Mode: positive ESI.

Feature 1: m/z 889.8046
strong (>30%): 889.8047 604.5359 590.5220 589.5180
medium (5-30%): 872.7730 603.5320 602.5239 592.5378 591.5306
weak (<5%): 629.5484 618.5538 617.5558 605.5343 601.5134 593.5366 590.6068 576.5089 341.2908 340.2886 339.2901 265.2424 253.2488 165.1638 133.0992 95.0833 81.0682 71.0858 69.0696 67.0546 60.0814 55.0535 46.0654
Not annotated.

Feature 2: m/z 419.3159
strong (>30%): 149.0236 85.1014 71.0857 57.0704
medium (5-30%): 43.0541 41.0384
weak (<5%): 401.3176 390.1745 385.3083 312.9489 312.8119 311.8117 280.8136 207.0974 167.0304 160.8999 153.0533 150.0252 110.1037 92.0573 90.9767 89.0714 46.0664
C26H42O4, seen as [M+H]+. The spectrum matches Bis(3,5,5-trimethylhexyl) phthalate, CC(CCOC(=O)c1ccccc1C(=O)OCCC(C)CC(C)(C)C)CC(C)(C)C (MSI level 2). The spectrum does not separate it from Maxacalcitol (C=C1C(=CC=C2CCCC3(C)C2CCC3C(C)OCCC(C)(C)O)CC(O)CC1O). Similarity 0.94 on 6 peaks.
Annotated peaks: 149.0236 C8H5O3+ | 85.1014 C6H13+ | 71.0857 C5H11+ | 57.0704 C4H9+ | 43.0541 C3H7+

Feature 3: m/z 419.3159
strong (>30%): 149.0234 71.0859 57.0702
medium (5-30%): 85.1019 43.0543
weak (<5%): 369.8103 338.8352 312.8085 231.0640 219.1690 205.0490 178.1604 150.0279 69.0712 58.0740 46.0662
[M+H]+ of Bis(3,5,5-trimethylhexyl) phthalate (C26H42O4); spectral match. CC(C)(C)CC(C)CCOC(=O)c1ccccc1C(=O)OCCC(C)CC(C)(C)C Ambiguous: Maxacalcitol (C=C1C(=CC=C2CCCC3(C)C2CCC3C(C)OCCC(C)(C)O)CC(O)CC1O) fits too. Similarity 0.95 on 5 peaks.
Annotated peaks: 149.0234 C8H5O3+ | 85.1019 C6H13+ | 71.0859 C5H11+ | 57.0702 C4H9+ | 43.0543 C3H7+

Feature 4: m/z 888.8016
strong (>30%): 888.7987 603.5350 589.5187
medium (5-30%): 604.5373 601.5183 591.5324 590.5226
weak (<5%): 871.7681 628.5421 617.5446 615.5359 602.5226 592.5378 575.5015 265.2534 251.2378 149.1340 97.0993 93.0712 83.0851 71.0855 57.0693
[M+NH4]+ of TG 53:3, C56H102O6 (rule-based lipid annotation).
Annotated peaks: 888.7987 precursor | 603.5350 C39H71O4+ | 601.5183 C39H69O4+ | 591.5324 C38H71O4+ | 589.5187 C38H69O4+

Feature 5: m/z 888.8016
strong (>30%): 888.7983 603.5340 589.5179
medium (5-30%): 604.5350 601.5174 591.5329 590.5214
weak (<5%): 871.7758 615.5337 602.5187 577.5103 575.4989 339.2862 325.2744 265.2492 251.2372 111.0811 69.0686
Lipid: TG 53:3 (C56H102O6, [M+NH4]+). Only the total of carbons and double bonds is known.
Annotated peaks: 888.7983 precursor | 603.5340 C39H71O4+ | 601.5174 C39H69O4+ | 591.5329 C38H71O4+ | 589.5179 C38H69O4+

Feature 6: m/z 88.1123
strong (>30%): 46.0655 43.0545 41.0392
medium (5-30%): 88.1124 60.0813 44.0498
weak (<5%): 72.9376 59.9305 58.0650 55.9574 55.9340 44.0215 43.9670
Ion formula probably C5H14N+. Class: Organonitrogen compounds. Confidence 0.89.
Annotated peaks: 88.1124 precursor | 60.0813 C3H10N+ loss of C2H4 | 58.0650 C3H8N+ loss of C2H6 | 46.0655 C2H8N+ loss of C3H6 | 44.0498 C2H6N+ loss of C3H8 | 43.0545 C3H7+ loss of C2H7N | 41.0392 C3H5+ loss of C2H9N

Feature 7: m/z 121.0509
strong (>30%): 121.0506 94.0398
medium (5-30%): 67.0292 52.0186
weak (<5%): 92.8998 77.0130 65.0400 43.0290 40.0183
C5H4N4, seen as [M+H]+. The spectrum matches Purine, c1ncc2nc[nH]c2n1 (MSI level 2). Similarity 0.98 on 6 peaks.
Annotated peaks: 121.0506 precursor | 94.0398 C4H4N3+ loss of HCN | 77.0130 C4HN2+ loss of CH4N2 | 67.0292 C3H3N2+ loss of C2H2N2 | 52.0186 C3H2N+ loss of C2H3N3 | 40.0183 C2H2N+ loss of C3H3N3

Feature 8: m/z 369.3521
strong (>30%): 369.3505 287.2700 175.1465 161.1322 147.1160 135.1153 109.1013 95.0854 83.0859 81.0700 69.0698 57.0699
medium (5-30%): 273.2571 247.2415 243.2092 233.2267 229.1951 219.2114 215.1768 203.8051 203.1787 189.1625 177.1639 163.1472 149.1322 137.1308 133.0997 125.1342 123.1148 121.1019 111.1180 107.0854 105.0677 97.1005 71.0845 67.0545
The ion is C27H45+. Class: Steroids and steroid derivatives. Confidence 1.00.
Annotated peaks: 369.3505 precursor | 273.2571 C20H33+ loss of C7H12 | 247.2415 C18H31+ | 233.2267 C17H29+ | 229.1951 C17H25+ | 219.2114 C16H27+ | 203.1787 C15H23+ | 177.1639 C13H21+ | 163.1472 C12H19+ | 161.1322 C12H17+ | 149.1322 C11H17+ | 147.1160 C11H15+ | 121.1019 C9H13+ | 109.1013 C8H13+ | 107.0854 C8H11+ | 97.1005 C7H13+ | 95.0854 C7H11+ | 83.0859 C6H11+ | 81.0700 C6H9+ | 71.0845 C5H11+ | 69.0698 C5H9+ | 67.0545 C5H7+ | 57.0699 C4H9+

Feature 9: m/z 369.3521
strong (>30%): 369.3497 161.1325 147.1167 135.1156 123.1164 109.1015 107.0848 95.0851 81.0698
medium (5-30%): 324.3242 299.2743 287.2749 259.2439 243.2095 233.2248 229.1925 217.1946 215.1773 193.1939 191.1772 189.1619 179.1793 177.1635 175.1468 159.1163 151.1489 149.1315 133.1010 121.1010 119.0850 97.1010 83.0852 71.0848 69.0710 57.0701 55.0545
The ion is C27H45+. Class: Steroids and steroid derivatives. Confidence 1.00.
Annotated peaks: 369.3497 precursor | 299.2743 C22H35+ loss of C5H10 | 243.2095 C18H27+ | 217.1946 C16H25+ | 193.1939 C14H25+ | 179.1793 C13H23+ | 177.1635 C13H21+ | 161.1325 C12H17+ | 159.1163 C12H15+ | 151.1489 C11H19+ | 149.1315 C11H17+ | 147.1167 C11H15+ | 133.1010 C10H13+ | 123.1164 C9H15+ | 121.1010 C9H13+ | 119.0850 C9H11+ | 109.1015 C8H13+ | 107.0848 C8H11+ | 97.1010 C7H13+ | 95.0851 C7H11+ | 83.0852 C6H11+ | 81.0698 C6H9+ | 71.0848 C5H11+ | 57.0701 C4H9+ | 55.0545 C4H7+

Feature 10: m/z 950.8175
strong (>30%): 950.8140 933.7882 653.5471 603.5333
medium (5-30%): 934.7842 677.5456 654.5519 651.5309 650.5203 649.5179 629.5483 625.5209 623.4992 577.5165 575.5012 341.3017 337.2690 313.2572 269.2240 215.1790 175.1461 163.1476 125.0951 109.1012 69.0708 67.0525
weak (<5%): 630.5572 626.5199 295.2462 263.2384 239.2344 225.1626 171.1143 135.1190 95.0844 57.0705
[M+NH4]+ of TG 58:7, C61H104O6 (rule-based lipid annotation).
Annotated peaks: 950.8140 precursor | 934.7842 C60H104NO6+ loss of CH4 | 933.7882 C61H105O6+ loss of NH3 | 653.5471 C43H73O4+ | 649.5179 C43H69O4+ | 629.5483 C41H73O4+ | 625.5209 C41H69O4+ | 603.5333 C39H71O4+ | 577.5165 C37H69O4+ | 575.5012 C37H67O4+ | 225.1626 C17H21+ | 215.1790 C16H23+ | 163.1476 C12H19+ | 125.0951 C8H13O+ | 109.1012 C8H13+ | 95.0844 C7H11+ | 69.0708 C5H9+ | 57.0705 C4H9+

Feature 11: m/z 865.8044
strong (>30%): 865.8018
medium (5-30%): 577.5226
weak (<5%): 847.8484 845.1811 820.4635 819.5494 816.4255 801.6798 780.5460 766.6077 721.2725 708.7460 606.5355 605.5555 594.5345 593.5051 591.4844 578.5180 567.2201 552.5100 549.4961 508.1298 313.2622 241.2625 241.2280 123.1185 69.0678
Unassigned.

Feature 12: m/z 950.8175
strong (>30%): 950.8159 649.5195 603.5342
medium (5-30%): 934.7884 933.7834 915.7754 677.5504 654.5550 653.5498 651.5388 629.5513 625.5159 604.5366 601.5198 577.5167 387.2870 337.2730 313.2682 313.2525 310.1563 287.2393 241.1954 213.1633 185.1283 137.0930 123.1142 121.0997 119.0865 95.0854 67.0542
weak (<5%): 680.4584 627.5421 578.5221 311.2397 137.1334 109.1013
triacylglycerol; TG 58:7; C61H104O6; [M+NH4]+.
Annotated peaks: 950.8159 precursor | 915.7754 C61H103O5+ loss of H2O + NH3 | 677.5504 C45H73O4+ | 653.5498 C43H73O4+ | 649.5195 C43H69O4+ | 629.5513 C41H73O4+ | 625.5159 C41H69O4+ | 603.5342 C39H71O4+ | 601.5198 C39H69O4+ | 577.5167 C37H69O4+ | 337.2730 C21H37O3+ | 313.2525 C22H33O+ | 310.1563 C20H22O3+• | 241.1954 C18H25+ | 213.1633 C16H21+ | 109.1013 C8H13+ | 95.0854 C7H11+ | 67.0542 C5H7+

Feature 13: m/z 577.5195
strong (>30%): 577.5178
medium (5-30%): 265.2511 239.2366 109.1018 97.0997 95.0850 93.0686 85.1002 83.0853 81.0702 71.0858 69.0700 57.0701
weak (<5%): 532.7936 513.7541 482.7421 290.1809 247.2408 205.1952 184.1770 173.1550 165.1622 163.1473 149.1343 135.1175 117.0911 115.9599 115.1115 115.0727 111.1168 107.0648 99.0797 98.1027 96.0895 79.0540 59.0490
The ion is C37H69O4+. Class: Glycerolipids. Confidence 0.99.
Annotated peaks: 577.5178 precursor | 265.2511 C18H33O+ | 247.2408 C18H31+ | 239.2366 C16H31O+ | 205.1952 C15H25+ | 163.1473 C12H19+ | 135.1175 C10H15+ | 117.0911 C6H13O2+ | 115.1115 C7H15O+ | 111.1168 C8H15+ | 109.1018 C8H13+ | 99.0797 C6H11O+ | 95.0850 C7H11+ | 85.1002 C6H13+ | 83.0853 C6H11+ | 81.0702 C6H9+ | 79.0540 C6H7+ | 71.0858 C5H11+ | 69.0700 C5H9+ | 59.0490 C3H7O+ | 57.0701 C4H9+

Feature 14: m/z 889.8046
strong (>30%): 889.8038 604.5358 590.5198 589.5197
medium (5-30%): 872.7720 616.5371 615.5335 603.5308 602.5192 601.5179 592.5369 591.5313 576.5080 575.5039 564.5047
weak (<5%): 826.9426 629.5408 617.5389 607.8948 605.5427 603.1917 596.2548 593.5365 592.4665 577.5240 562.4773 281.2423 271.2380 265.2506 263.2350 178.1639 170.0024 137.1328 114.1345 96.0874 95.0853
Not annotated.

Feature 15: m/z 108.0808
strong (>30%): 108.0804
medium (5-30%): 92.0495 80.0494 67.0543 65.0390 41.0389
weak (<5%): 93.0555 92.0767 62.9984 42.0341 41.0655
2,6-Dimethylpyridine, C7H9N, [M+H]+, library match (level 2). SMILES Cc1cccc(C)n1. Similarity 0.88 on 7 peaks.
Annotated peaks: 108.0804 precursor | 92.0495 C6H6N+ loss of CH4 | 80.0494 C5H6N+ loss of C2H4 | 67.0543 C5H7+ loss of C2H3N | 65.0390 C5H5+ loss of C2H5N | 42.0341 C2H4N+ loss of C5H6 | 41.0389 C3H5+ loss of C4H5N

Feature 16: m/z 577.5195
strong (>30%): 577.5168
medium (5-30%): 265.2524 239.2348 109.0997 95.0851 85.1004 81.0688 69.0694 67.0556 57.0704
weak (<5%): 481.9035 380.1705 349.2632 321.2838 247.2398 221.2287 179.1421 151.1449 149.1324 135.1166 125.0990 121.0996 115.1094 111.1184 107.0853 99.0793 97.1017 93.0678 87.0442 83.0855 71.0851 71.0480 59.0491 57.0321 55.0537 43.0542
The ion is C37H69O4+. Class: Glycerolipids. Confidence 0.99.
Annotated peaks: 577.5168 precursor | 265.2524 C18H33O+ | 179.1421 C12H19O+ | 149.1324 C11H17+ | 135.1166 C10H15+ | 107.0853 C8H11+ | 97.1017 C7H13+ | 95.0851 C7H11+ | 87.0442 C4H7O2+ | 85.1004 C6H13+ | 83.0855 C6H11+ | 81.0688 C6H9+ | 71.0851 C5H11+ | 69.0694 C5H9+ | 59.0491 C3H7O+ | 57.0704 C4H9+ | 55.0537 C4H7+ | 43.0542 C3H7+

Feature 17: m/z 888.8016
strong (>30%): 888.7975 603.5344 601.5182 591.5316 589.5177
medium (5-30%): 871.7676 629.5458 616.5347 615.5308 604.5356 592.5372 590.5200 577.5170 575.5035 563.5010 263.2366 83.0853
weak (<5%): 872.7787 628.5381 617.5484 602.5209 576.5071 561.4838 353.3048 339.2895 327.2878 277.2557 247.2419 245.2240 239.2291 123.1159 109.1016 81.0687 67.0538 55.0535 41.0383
Lipid: TG 53:3 (C56H102O6, [M+NH4]+).
Annotated peaks: 888.7975 precursor | 603.5344 C39H71O4+ | 601.5182 C39H69O4+ | 591.5316 C38H71O4+ | 589.5177 C38H69O4+ | 577.5170 C37H69O4+ | 575.5035 C37H67O4+ | 563.5010 C36H67O4+ | 263.2366 C18H31O+ | 83.0853 C6H11+

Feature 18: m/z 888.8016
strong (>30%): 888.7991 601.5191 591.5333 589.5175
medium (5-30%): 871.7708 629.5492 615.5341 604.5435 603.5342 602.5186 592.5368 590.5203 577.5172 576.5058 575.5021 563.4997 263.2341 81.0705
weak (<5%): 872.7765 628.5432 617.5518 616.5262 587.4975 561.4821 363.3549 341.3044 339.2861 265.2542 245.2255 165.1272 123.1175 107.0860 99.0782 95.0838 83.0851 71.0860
triacylglycerol; TG 53:3; C56H102O6; [M+NH4]+. Only the total of carbons and double bonds is known.
Annotated peaks: 888.7991 precursor | 871.7708 C56H103O6+ loss of NH3 | 629.5492 C41H73O4+ | 615.5341 C40H71O4+ | 603.5342 C39H71O4+ | 601.5191 C39H69O4+ | 591.5333 C38H71O4+ | 589.5175 C38H69O4+ | 577.5172 C37H69O4+ | 575.5021 C37H67O4+ | 81.0705 C6H9+

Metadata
Species: Homo sapiens
Mass spectrometer: 6545 Q-TOF LC/MS
Dose: 10 uL injection
Study: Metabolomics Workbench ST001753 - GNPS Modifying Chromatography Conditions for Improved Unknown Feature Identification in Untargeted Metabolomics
Tags: GNPS
MassIVE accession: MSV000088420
